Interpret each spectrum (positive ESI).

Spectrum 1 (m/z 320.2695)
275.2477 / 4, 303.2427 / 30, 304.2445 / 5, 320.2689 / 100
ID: Ion C19H34N3O+, likely [M+H]+ of C19H33N3O; structure open. Elutes at 315 s.
Peaks: 275.2477 = C18H31N2+ | 303.2427 = C19H31N2O+ | 320.2689 = C19H34N3O+ precursor
Chance of each structure for C19H33N3O [M+H]+: CC(C)CC(CCN(C(C)C)C(C)C)(C(N)=O)c1ccccn1: 23% | 3-tetradecylpyrazine-2-carboxamide, CCCCCCCCCCCCCCc1nccnc1C(N)=O: 6% | not listed: 71%

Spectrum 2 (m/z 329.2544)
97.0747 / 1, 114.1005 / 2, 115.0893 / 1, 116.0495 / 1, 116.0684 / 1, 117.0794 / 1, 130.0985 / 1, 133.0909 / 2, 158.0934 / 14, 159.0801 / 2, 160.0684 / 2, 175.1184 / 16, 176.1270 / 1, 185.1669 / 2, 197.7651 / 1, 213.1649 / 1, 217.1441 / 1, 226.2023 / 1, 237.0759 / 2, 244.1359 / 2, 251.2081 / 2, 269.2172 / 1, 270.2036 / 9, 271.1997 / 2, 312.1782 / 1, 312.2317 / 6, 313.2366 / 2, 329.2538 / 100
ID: Ion C16H33N4O3+, likely [M+H]+ of C16H32N4O3; structure open. Elutes at 235 s.
Peaks: 97.0747 = C5H9N2+ | 114.1005 = C5H12N3+ | 116.0495 = C8H6N+ | 159.0801 = C11H11O+ | 175.1184 = C6H15N4O2+ | 176.1270 = C8H18NO3+ | 251.2081 = C10H27N4O3+ | 270.2036 = C15H28NO3+ | 271.1997 = C14H27N2O3+ | 329.2538 = C16H33N4O3+ precursor
Chance of each structure for C16H32N4O3 [M+H]+: C10:0 N-Acyl Arginine, CCCCCCCCCC(=O)NC(CCCNC(=N)N)C(=O)O (in silico): 11% | not listed: 89%

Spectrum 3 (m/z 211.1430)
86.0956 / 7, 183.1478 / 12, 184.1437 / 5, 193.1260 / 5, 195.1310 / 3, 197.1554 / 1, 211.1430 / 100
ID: Ion C11H19N2O2+, likely [M+H]+ of C11H18N2O2; structure open. Likely class: Carboxylic acids and derivatives. Elutes at 492 s.
Peaks: 86.0956 = C5H12N+ | 183.1478 = C10H19N2O+ | 211.1430 = C11H19N2O2+ precursor
Chance of each structure for C11H18N2O2 [M+H]+: Cyclo(proline-leucine), CC(C)CC1NC(=O)C2CCCN2C1=O: 34% | not listed: 66%

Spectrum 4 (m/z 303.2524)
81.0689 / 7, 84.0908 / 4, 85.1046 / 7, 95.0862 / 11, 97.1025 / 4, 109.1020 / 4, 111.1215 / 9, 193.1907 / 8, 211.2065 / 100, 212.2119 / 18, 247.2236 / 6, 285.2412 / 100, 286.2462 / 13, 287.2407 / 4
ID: Tentative: MG 14:0 (C17H34O4, [M+H]+). (monoacylglycerol). Elutes at 392 s.
Peaks: 81.0689 = C6H9+ | 95.0862 = C7H11+ | 97.1025 = C7H13+ | 109.1020 = C8H13+ | 211.2065 = C14H27O+ | 247.2236 = C14H31O3+ | 285.2412 = C17H33O3+

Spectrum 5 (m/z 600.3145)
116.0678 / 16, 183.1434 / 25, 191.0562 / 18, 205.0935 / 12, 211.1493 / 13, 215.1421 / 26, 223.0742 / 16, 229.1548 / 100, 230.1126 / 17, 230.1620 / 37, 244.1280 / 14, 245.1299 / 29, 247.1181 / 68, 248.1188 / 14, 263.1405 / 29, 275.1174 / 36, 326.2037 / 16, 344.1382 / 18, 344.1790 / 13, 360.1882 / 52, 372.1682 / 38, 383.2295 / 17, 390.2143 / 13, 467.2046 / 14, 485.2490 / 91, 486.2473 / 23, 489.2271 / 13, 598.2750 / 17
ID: Unassigned. Elutes at 234 s.

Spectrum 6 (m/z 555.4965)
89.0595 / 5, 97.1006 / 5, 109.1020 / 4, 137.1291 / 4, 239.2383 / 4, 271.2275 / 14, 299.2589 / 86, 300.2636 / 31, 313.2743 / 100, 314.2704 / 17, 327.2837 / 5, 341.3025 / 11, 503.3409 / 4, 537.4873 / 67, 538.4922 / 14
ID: Ion C34H67O5+, likely [M+H]+ of C34H66O5; structure open. Likely class: Glycerolipids. Elutes at 547 s.
Peaks: 97.1006 = C7H13+ | 109.1020 = C8H13+ | 239.2383 = C16H31O+ | 271.2275 = C16H31O3+ | 299.2589 = C18H35O3+ | 313.2743 = C19H37O3+ | 341.3025 = C21H41O3+ | 537.4873 = C34H65O4+

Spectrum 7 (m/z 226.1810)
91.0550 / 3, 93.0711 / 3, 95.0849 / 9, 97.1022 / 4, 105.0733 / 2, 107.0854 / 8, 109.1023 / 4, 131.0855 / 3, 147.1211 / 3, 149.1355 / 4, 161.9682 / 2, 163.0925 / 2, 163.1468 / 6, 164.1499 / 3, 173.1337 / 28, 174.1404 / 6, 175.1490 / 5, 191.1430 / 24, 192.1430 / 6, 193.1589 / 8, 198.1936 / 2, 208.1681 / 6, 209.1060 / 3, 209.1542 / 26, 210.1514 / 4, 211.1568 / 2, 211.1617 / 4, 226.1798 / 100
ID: Ion formula probably C13H24NO2+. Elutes at 462 s.
Peaks: 91.0550 = C7H7+ | 93.0711 = C7H9+ | 95.0849 = C7H11+ | 97.1022 = C7H13+ | 107.0854 = C8H11+ | 109.1023 = C8H13+ | 131.0855 = C10H11+ | 163.1468 = C12H19+ | 173.1337 = C13H17+ | 191.1430 = C13H19O+ | 208.1681 = C13H22NO+ | 209.1542 = C13H21O2+ | 226.1798 = C13H24NO2+ precursor

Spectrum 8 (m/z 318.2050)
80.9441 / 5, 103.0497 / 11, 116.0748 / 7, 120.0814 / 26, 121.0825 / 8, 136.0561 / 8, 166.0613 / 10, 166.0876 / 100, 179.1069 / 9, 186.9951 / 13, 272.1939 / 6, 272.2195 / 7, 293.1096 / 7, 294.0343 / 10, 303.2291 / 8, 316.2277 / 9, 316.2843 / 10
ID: Ion formula C19H28NO3+; adduct and structure open. Likely class: Carboxylic acids and derivatives. Elutes at 323 s.
Peaks: 120.0814 = C8H10N+ | 166.0876 = C9H12NO2+ | 179.1069 = C11H15O2+

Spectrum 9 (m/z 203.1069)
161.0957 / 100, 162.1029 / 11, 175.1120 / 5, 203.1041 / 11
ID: Ion formula C13H15O2+; adduct and structure open. Elutes at 367 s.
Peaks: 161.0957 = C11H13O+ | 175.1120 = C12H15O+ | 203.1041 = C13H15O2+ precursor

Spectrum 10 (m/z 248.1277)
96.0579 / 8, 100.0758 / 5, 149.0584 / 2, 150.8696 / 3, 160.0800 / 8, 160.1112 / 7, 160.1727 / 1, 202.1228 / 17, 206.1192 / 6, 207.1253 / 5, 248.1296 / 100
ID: Ion C14H18NO3+, likely [M+H]+ of C14H17NO3; structure open. Elutes at 228 s.
Peaks: 100.0758 = C5H10NO+ | 149.0584 = C9H9O2+ | 160.1112 = C11H14N+ | 202.1228 = C13H16NO+ | 206.1192 = C12H16NO2+ | 248.1296 = C14H18NO3+ precursor
Chance of each structure for C14H17NO3 [M+H]+: 1-acetyl-4-phenylpiperidine-4-carboxylic acid, CC(=O)N1CCC(C(=O)O)(c2ccccc2)CC1: 30% | not listed: 70%

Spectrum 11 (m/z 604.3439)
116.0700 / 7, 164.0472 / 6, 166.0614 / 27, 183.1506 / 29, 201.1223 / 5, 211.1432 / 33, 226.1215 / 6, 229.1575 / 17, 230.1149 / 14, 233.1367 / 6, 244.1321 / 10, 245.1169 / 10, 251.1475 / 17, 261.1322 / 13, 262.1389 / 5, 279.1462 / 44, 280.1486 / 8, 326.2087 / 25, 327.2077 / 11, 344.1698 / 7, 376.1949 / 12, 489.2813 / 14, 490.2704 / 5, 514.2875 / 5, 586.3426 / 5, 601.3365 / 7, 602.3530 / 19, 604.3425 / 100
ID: Ion C29H46N7O7+, likely [M+H]+ of C29H45N7O7; structure open. Elutes at 194 s.
Peaks: 116.0700 = C5H10NO2+ | 166.0614 = C7H8N3O2+ | 183.1506 = C10H19N2O+ | 201.1223 = C9H17N2O3+ | 211.1432 = C11H19N2O2+ | 226.1215 = C15H16NO+ | 229.1575 = C16H21O+ | 490.2704 = C24H36N5O6+ | 604.3425 = C29H46N7O7+ precursor

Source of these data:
Species: Staphylococcus warneri
Mass spectrometer: maXis
Sample: setting: healthy human skin isolate; extract: methanol; medium: Tryptic Soy Broth; material: bacterial culture supernatant extract
Study: Staphylococcus healthy skin isolates
